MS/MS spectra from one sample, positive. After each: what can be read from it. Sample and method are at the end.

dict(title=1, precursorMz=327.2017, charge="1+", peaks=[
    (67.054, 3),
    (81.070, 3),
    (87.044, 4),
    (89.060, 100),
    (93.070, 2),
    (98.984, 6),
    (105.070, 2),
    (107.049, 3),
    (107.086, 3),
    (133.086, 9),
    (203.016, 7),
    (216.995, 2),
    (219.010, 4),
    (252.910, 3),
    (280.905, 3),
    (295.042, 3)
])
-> C14H30O8, seen as [M+H]+; assigned to heptaethylene glycol, OCCOCCOCCOCCOCCOCCOCCO. Likely class: Organooxygen compounds. CE 40.
Assigned peaks: m/z 133.086 C6H13O3+ (*CCOCCOCCO) | m/z 89.060 C4H9O2+ (*CCOCCO) | m/z 87.044 C4H7O2+
Ranked candidates for C14H30O8 [M+H]+: heptaethylene glycol, OCCOCCOCCOCCOCCOCCOCCO: 0.96 | something else: 0.04

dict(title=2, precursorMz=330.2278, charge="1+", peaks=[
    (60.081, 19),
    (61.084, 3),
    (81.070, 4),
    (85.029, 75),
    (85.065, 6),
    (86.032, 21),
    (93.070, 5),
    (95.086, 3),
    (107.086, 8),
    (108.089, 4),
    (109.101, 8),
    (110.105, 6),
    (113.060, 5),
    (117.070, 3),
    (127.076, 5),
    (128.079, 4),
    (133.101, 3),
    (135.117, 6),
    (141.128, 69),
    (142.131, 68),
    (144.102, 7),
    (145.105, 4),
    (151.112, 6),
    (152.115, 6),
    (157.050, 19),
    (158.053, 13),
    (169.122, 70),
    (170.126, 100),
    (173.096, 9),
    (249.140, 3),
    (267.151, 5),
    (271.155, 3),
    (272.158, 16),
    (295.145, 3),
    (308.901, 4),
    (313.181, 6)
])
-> Lipid: CAR 10:1;O (C17H31NO5, [M+H]+). CE 30.
Assigned peaks: m/z 173.096 C12H13O+ | m/z 169.122 C10H17O2+ | m/z 157.050 C7H9O4+ | m/z 151.112 C10H15O+ | m/z 144.102 C7H14NO2+ | m/z 141.128 C9H17O+ | m/z 135.117 C10H15+ | m/z 127.076 C7H11O2+ | m/z 113.060 C6H9O2+ | m/z 109.101 C8H13+ | m/z 107.086 C8H11+ | m/z 93.070 C7H9+ | m/z 85.065 C5H9O+ | m/z 85.029 C4H5O2+ | m/z 60.081 C3H10N+

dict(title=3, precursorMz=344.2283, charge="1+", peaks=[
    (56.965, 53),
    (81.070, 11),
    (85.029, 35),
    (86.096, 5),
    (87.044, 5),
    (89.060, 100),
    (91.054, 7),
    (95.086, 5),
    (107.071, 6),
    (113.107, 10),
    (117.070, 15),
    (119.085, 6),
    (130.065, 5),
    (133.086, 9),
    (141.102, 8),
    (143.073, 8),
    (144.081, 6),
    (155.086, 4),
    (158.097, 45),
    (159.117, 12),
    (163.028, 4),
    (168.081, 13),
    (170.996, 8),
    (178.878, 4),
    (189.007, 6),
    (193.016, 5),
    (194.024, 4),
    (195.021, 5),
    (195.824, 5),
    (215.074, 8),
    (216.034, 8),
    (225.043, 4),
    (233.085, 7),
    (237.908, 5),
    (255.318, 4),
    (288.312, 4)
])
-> The ion is C14H34NO8+. CE 50.
Assigned peaks: m/z 159.117 C12H15+ | m/z 158.097 C11H12N+ | m/z 155.086 C12H11+ | m/z 133.086 C6H13O3+ | m/z 119.085 C9H11+ | m/z 117.070 C9H9+ | m/z 107.071 C4H11O3+ | m/z 95.086 C7H11+ | m/z 91.054 C7H7+ | m/z 89.060 C4H9O2+ | m/z 87.044 C4H7O2+ | m/z 85.029 C4H5O2+ | m/z 81.070 C6H9+

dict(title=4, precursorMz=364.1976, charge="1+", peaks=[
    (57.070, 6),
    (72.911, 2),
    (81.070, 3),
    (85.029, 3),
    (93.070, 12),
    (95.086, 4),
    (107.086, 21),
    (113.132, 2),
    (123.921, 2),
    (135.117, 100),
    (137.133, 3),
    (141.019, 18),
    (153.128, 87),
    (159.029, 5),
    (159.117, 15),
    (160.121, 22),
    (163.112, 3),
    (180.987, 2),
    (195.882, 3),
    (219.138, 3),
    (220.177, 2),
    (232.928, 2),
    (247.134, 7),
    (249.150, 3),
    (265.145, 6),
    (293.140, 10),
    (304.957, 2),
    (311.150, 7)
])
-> Likely formula C16H26O8 ([M+NH4]+, ion C16H30NO8+). Likely class: Organooxygen compounds. CE 25.
Assigned peaks: m/z 311.150 C16H23O6+ (loss of 2 H2O + NH3) | m/z 293.140 C16H21O5+ (loss of H9NO3) | m/z 265.145 C15H21O4+ (loss of CH9NO4) | m/z 247.134 C15H19O3+ | m/z 159.117 C12H15+ | m/z 159.029 C6H7O5+ | m/z 153.128 C10H17O+ | m/z 141.019 C6H5O4+ | m/z 135.117 C10H15+ | m/z 107.086 C8H11+ | m/z 93.070 C7H9+ | m/z 57.070 C4H9+

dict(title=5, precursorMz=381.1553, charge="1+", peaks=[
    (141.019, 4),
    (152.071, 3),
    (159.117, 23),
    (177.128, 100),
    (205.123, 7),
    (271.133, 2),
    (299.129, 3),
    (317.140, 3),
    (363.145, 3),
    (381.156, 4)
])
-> The ion is C19H25O8+. CE 20.
Assigned peaks: m/z 381.156 C19H25O8+ (precursor) | m/z 205.123 C13H17O2+ | m/z 177.128 C12H17O+ | m/z 159.117 C12H15+ | m/z 141.019 C6H5O4+

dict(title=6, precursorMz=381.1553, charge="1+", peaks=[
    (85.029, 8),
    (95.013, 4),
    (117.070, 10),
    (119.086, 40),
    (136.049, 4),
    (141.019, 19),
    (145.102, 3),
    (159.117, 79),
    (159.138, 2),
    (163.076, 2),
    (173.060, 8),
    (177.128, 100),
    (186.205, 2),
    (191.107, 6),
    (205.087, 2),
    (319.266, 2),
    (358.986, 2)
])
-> The ion is C19H25O8+. CE 40.
Assigned peaks: m/z 191.107 C12H15O2+ | m/z 177.128 C12H17O+ | m/z 173.060 C11H9O2+ | m/z 159.117 C12H15+ | m/z 141.019 C6H5O4+ | m/z 119.086 C9H11+ | m/z 117.070 C9H9+ | m/z 85.029 C4H5O2+

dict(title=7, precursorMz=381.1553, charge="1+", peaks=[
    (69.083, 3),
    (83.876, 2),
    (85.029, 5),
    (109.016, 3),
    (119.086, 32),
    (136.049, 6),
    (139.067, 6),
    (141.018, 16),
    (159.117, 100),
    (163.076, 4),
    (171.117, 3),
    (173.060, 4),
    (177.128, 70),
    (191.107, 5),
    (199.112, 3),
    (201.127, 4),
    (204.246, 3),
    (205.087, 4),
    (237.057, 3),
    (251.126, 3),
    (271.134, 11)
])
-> The ion is C19H25O8+. CE 30.
Assigned peaks: m/z 271.134 C17H19O3+ | m/z 205.087 C12H13O3+ | m/z 201.127 C14H17O+ | m/z 191.107 C12H15O2+ | m/z 177.128 C12H17O+ | m/z 173.060 C11H9O2+ | m/z 159.117 C12H15+ | m/z 141.018 C6H5O4+ | m/z 119.086 C9H11+ | m/z 85.029 C4H5O2+

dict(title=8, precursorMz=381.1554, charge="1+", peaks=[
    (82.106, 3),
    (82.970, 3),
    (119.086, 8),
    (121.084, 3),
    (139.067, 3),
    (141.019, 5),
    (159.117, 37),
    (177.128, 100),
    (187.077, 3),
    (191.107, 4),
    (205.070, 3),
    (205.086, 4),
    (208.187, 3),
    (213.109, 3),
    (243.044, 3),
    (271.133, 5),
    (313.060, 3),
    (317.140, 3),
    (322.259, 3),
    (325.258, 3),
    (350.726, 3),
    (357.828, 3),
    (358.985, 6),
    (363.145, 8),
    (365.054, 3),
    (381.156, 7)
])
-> The ion is C19H25O8+. CE 25.
Assigned peaks: m/z 381.156 C19H25O8+ (precursor) | m/z 363.145 C19H23O7+ (loss of H2O) | m/z 271.133 C17H19O3+ | m/z 205.086 C12H13O3+ | m/z 177.128 C12H17O+ | m/z 159.117 C12H15+ | m/z 141.019 C6H5O4+ | m/z 119.086 C9H11+

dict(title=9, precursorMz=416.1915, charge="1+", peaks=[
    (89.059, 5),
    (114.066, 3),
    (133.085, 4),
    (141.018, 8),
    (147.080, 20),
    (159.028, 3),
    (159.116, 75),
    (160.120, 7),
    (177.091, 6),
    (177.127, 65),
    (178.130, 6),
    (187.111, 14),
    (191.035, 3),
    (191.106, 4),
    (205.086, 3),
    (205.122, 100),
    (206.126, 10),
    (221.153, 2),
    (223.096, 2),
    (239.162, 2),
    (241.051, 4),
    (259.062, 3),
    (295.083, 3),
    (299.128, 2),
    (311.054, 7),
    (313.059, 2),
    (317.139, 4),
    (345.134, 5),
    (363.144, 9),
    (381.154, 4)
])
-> Likely formula C19H26O9 ([M+NH4]+, ion C19H30NO9+). CE 20.
Assigned peaks: m/z 363.144 C19H23O7+ (loss of 2 H2O + NH3) | m/z 345.134 C19H21O6+ (loss of H9NO3) | m/z 205.122 C13H17O2+ | m/z 191.106 C12H15O2+ | m/z 187.111 C13H15O+ | m/z 177.127 C12H17O+ | m/z 177.091 C11H13O2+ | m/z 159.116 C12H15+ | m/z 147.080 C10H11O+ | m/z 141.018 C6H5O4+ | m/z 89.059 C4H9O2+

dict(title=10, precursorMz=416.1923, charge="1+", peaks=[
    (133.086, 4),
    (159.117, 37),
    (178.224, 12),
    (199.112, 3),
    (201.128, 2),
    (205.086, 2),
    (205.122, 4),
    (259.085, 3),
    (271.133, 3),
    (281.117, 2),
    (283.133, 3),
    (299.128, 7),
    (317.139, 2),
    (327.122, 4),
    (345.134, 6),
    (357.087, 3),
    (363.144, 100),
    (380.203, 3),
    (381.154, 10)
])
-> Likely formula C19H26O9 ([M+NH4]+, ion C19H30NO9+). CE 20.
Assigned peaks: m/z 363.144 C19H23O7+ (loss of 2 H2O + NH3) | m/z 345.134 C19H21O6+ (loss of H9NO3) | m/z 299.128 C18H19O4+ | m/z 205.122 C13H17O2+ | m/z 159.117 C12H15+ | m/z 133.086 C6H13O3+

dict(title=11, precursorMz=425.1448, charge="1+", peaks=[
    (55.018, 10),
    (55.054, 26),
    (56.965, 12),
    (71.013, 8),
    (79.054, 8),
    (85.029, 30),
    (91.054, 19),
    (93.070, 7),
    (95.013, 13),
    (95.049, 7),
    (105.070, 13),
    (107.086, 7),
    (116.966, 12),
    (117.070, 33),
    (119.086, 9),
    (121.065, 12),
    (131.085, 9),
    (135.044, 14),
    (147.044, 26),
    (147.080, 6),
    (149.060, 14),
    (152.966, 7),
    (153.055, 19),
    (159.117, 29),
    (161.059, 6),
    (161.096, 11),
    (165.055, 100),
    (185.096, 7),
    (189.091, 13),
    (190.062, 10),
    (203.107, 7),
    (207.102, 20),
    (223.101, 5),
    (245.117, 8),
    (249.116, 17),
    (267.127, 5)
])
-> The ion is C20H25O10+. CE 60.
Assigned peaks: m/z 245.117 C15H17O3+ | m/z 207.102 C12H15O3+ | m/z 203.107 C13H15O2+ | m/z 190.062 C11H10O3+• | m/z 189.091 C12H13O2+ | m/z 185.096 C13H13O+ | m/z 165.055 C9H9O3+ | m/z 161.096 C11H13O+ | m/z 161.059 C10H9O2+ | m/z 159.117 C12H15+ | m/z 153.055 C8H9O3+ | m/z 149.060 C9H9O2+ | m/z 147.080 C10H11O+ | m/z 147.044 C9H7O2+ | m/z 135.044 C8H7O2+ | m/z 131.085 C10H11+ | m/z 121.065 C8H9O+ | m/z 119.086 C9H11+ | m/z 117.070 C9H9+ | m/z 107.086 C8H11+ | m/z 105.070 C8H9+ | m/z 95.049 C6H7O+ | m/z 95.013 C5H3O2+ | m/z 93.070 C7H9+ | m/z 91.054 C7H7+ | m/z 85.029 C4H5O2+ | m/z 79.054 C6H7+ | m/z 71.013 C3H3O2+ | m/z 55.054 C4H7+ | m/z 55.018 C3H3O+

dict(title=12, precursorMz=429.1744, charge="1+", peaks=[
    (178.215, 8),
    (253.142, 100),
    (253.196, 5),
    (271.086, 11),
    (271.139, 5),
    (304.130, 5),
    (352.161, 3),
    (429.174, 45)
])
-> Likely formula C18H30O10 ([M+Na]+, ion C18H30NaO10+). CE 25.
Assigned peaks: m/z 429.174 C18H30NaO10+ (precursor) | m/z 271.139 C10H23O8+ | m/z 253.142 C12H22NaO4+

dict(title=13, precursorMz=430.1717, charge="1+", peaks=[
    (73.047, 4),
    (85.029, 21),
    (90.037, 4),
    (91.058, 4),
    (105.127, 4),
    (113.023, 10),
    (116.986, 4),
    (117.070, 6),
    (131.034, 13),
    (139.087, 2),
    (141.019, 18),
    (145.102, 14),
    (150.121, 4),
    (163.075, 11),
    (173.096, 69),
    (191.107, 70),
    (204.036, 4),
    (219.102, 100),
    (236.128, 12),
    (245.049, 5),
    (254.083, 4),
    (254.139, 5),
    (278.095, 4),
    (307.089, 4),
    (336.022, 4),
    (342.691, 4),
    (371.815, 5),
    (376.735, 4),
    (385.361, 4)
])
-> Likely formula C19H24O10 ([M+NH4]+, ion C19H28NO10+). CE 40.
Assigned peaks: m/z 254.139 C13H20NO4+ | m/z 236.128 C13H18NO3+ | m/z 219.102 C13H15O3+ | m/z 204.036 C3H10NO9+ | m/z 191.107 C12H15O2+ | m/z 173.096 C12H13O+ | m/z 163.075 C10H11O2+ | m/z 145.102 C11H13+ | m/z 141.019 C6H5O4+ | m/z 131.034 C5H7O4+ | m/z 117.070 C9H9+ | m/z 113.023 C5H5O3+ | m/z 85.029 C4H5O2+
Ranked candidates for C19H24O10 [M+NH4]+: CC(Cc1ccc(C(C)C(=O)OC2OC(C(=O)O)C(O)C(O)C2O)cc1)C(=O)O: 0.14 | CC(Cc1ccc(C(C)C(=O)O)cc1)C(=O)OC1OC(C(=O)O)C(O)C(O)C1O (in silico): 0.04 | something else: 0.82

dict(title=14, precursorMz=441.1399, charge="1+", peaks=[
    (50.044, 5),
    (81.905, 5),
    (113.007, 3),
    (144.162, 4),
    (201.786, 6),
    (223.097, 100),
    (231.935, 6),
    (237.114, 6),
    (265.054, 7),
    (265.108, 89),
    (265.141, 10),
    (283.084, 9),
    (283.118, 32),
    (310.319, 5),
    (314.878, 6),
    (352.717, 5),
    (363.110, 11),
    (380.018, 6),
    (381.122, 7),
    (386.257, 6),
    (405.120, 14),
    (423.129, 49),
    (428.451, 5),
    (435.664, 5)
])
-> The ion is C20H25O11+. CE 20.
Assigned peaks: m/z 423.129 C20H23O10+ (loss of H2O) | m/z 283.118 C14H19O6+ | m/z 265.108 C14H17O5+ | m/z 223.097 C12H15O4+

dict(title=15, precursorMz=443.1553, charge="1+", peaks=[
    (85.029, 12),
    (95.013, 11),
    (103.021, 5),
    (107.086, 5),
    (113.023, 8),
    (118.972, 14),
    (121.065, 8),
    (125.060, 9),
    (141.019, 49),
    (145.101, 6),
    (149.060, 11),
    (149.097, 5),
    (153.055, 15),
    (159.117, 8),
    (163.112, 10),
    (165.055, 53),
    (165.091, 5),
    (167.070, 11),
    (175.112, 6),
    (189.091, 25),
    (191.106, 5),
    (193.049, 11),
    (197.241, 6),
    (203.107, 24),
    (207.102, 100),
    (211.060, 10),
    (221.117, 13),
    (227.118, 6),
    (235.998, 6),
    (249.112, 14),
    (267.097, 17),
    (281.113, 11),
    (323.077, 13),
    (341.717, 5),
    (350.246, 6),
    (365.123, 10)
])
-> The ion is C20H27O11+. CE 40.
Assigned peaks: m/z 365.123 C18H21O8+ (loss of C2H6O3) | m/z 323.077 C15H15O8+ | m/z 249.112 C14H17O4+ | m/z 221.117 C13H17O3+ | m/z 211.060 C10H11O5+ | m/z 207.102 C12H15O3+ | m/z 203.107 C13H15O2+ | m/z 193.049 C10H9O4+ | m/z 191.106 C12H15O2+ | m/z 189.091 C12H13O2+ | m/z 175.112 C12H15O+ | m/z 167.070 C9H11O3+ | m/z 165.091 C10H13O2+ | m/z 165.055 C9H9O3+ | m/z 163.112 C11H15O+ | m/z 159.117 C12H15+ | m/z 153.055 C8H9O3+ | m/z 149.097 C10H13O+ | m/z 149.060 C9H9O2+ | m/z 145.101 C11H13+ | m/z 141.019 C6H5O4+ | m/z 125.060 C7H9O2+ | m/z 121.065 C8H9O+ | m/z 113.023 C5H5O3+ | m/z 107.086 C8H11+ | m/z 95.013 C5H3O2+ | m/z 85.029 C4H5O2+

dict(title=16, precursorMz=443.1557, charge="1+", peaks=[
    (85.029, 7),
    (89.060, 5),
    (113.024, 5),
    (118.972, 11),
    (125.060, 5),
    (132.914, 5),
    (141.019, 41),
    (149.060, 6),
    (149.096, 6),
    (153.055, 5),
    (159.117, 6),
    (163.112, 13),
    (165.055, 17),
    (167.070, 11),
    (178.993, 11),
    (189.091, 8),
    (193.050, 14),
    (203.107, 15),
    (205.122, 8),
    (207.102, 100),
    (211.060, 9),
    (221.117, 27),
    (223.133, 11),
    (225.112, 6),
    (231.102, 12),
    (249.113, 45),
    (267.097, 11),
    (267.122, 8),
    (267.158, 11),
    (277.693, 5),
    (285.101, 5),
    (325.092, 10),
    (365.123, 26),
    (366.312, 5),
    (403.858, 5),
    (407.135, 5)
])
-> The ion is C20H27O11+. CE 30.
Assigned peaks: m/z 407.135 C20H23O9+ (loss of 2 H2O) | m/z 365.123 C18H21O8+ (loss of C2H6O3) | m/z 325.092 C15H17O8+ | m/z 249.113 C14H17O4+ | m/z 231.102 C14H15O3+ | m/z 225.112 C12H17O4+ | m/z 223.133 C13H19O3+ | m/z 221.117 C13H17O3+ | m/z 211.060 C10H11O5+ | m/z 207.102 C12H15O3+ | m/z 205.122 C13H17O2+ | m/z 203.107 C13H15O2+ | m/z 193.050 C10H9O4+ | m/z 189.091 C12H13O2+ | m/z 167.070 C9H11O3+ | m/z 165.055 C9H9O3+ | m/z 163.112 C11H15O+ | m/z 159.117 C12H15+ | m/z 153.055 C8H9O3+ | m/z 149.096 C10H13O+ | m/z 149.060 C9H9O2+ | m/z 141.019 C6H5O4+ | m/z 125.060 C7H9O2+ | m/z 113.024 C5H5O3+ | m/z 89.060 C4H9O2+ | m/z 85.029 C4H5O2+

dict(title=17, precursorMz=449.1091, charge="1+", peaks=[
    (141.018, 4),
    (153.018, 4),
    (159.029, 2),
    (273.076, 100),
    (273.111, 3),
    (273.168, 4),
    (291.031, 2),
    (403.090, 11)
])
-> The ion is C21H21O11+. Likely class: Flavonoids. CE 20.
Assigned peaks: m/z 273.076 C15H13O5+

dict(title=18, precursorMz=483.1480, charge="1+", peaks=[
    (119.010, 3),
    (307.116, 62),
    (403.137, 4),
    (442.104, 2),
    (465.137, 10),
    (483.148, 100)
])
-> Likely formula C20H28O12 ([M+Na]+, ion C20H28NaO12+). CE 20.
Assigned peaks: m/z 483.148 C20H28NaO12+ (precursor) | m/z 465.137 C20H26NaO11+ (loss of H2O) | m/z 403.137 C19H24NaO8+ (loss of CH4O4) | m/z 307.116 C14H20NaO6+ | m/z 119.010 C5H4NaO2+

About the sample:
Study organism: Homo sapiens
Title: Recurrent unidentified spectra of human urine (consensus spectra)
